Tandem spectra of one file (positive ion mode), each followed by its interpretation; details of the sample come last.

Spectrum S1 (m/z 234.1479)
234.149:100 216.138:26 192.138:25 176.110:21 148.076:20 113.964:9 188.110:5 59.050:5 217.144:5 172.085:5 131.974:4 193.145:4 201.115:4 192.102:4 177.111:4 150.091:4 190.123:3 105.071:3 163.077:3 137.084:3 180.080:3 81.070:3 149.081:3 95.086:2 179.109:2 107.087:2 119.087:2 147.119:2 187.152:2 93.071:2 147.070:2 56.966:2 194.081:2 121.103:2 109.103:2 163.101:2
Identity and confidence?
Composition C14H20NO2+; not identified further. Retention time: 3.4 min.

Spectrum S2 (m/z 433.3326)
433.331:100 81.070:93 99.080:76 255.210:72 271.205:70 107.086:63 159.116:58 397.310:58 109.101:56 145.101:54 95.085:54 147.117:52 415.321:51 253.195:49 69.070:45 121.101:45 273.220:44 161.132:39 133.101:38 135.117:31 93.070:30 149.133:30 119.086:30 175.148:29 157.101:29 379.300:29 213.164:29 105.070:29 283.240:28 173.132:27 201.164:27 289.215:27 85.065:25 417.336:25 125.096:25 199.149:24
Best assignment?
Fragment formulas: 99.080 C6H11O+, 81.070 C6H9+. Composition C27H45O4+; not identified further. Retention time: 3.6 min.

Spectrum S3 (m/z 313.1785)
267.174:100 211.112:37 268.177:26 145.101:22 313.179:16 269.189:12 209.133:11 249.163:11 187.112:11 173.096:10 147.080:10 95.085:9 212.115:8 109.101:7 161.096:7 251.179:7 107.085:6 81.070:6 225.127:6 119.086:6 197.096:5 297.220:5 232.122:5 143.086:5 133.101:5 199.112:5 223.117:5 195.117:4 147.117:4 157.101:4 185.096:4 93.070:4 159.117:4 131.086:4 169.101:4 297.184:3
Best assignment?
Fragment formulas: 269.189 C19H25O+, 267.174 C19H23O+, 249.163 C19H21+, 211.112 C15H15O+, 209.133 C16H17+, 145.101 C11H13+. Composition C20H25O3+; not identified further. Retention time: 3.5 min.

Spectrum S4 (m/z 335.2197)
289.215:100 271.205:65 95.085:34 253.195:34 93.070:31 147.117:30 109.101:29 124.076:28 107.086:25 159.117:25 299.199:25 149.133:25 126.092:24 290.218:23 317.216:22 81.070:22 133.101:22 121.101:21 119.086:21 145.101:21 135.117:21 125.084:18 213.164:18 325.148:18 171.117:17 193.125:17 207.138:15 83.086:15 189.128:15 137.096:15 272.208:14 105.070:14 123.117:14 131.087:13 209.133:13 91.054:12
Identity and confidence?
Peaks explained: 289.215 C19H29O2+, 271.205 C19H27O+. C20H31O4+; most likely C20H30O4 as [M+H]+. No structure assigned. Retention time: 3.4 min.
Structure candidates for C20H30O4 [M+H]+, most likely first: Agathic acid, C=C1CCC2C(C)(C(=O)O)CCCC2(C)C1CCC(C)=CC(=O)O, p=17%; C=CC1(C)CC(O)C2(CCC3C(C)(C(=O)O)CCCC3(C)C2=O)C1, p=11%; CC1(C(=O)O)CCCC2(C)C3CCC4CC3(CCC12)CC4C(=O)O, p=7%; none of these, p=65%

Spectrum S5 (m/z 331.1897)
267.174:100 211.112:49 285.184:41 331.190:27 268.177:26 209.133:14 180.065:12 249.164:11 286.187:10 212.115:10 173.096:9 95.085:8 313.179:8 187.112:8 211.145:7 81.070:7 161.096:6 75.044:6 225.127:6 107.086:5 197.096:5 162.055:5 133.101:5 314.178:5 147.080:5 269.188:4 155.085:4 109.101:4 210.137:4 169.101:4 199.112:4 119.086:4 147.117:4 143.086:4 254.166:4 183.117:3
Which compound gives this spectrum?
Peaks explained: 285.184 C19H25O2+, 267.174 C19H23O+, 211.112 C15H15O+. Composition C20H27O4+; not identified further. Retention time: 3.5 min.

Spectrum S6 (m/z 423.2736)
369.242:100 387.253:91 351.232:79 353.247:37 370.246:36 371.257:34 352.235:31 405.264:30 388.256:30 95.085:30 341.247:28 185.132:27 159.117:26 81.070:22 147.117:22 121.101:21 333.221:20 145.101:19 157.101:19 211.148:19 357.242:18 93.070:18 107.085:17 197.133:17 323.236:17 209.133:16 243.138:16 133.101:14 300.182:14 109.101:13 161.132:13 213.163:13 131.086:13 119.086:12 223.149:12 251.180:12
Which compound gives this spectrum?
C24H39O6+; most likely C24H38O6 as [M+H]+. No structure assigned. Retention time: 3.6 min.
Structure candidates for C24H38O6 [M+H]+, most likely first: CC(CCC(=O)O)C1CCC2C3C(O)CC4CC(O)CCC4(C)C3C(=O)C(O)C12C, p=16%; CC(CCC(=O)O)C1CCC2C3C(=O)C(O)C4CC(O)CCC4(C)C3CC(O)C12C, p=13%; none of these, p=71%

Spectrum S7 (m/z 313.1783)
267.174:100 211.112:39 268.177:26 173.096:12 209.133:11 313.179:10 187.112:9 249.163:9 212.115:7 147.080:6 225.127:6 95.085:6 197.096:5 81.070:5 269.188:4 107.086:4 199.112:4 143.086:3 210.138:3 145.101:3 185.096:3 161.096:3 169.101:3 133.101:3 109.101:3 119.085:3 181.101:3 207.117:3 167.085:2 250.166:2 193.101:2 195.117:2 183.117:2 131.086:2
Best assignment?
Composition C20H25O3+; not identified further. Retention time: 3.3 min.

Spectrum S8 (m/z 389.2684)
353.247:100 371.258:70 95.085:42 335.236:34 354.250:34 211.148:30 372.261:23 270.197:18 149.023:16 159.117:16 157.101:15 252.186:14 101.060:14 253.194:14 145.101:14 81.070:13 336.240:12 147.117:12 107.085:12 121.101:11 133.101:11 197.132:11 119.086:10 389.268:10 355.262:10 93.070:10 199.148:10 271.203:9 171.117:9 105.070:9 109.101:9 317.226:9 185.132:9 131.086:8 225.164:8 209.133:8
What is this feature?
Fragments: 371.258 C24H35O3+, 353.247 C24H33O2+. Composition C24H37O4+; not identified further. Likely class: Steroids and steroid derivatives. Possibly formed in the source. Retention time: 3.6 min.

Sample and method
Species: Mus musculus
Mass spectrometer: Q-Exactive
Preparation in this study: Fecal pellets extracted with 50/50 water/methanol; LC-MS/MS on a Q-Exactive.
Treatment: room air control
Time: collection 5
Latitude and longitude as deposited: 32.84 N, 117.26 W
Dose: 8 weeks
Genotype: LDLR knockout
Cage: 3
Setting: On counter
Material: feces
Medium: high-fat diet
Extract: 50/50 water/methanol
Dataset: Mouse Fecal Metabolites
Accession: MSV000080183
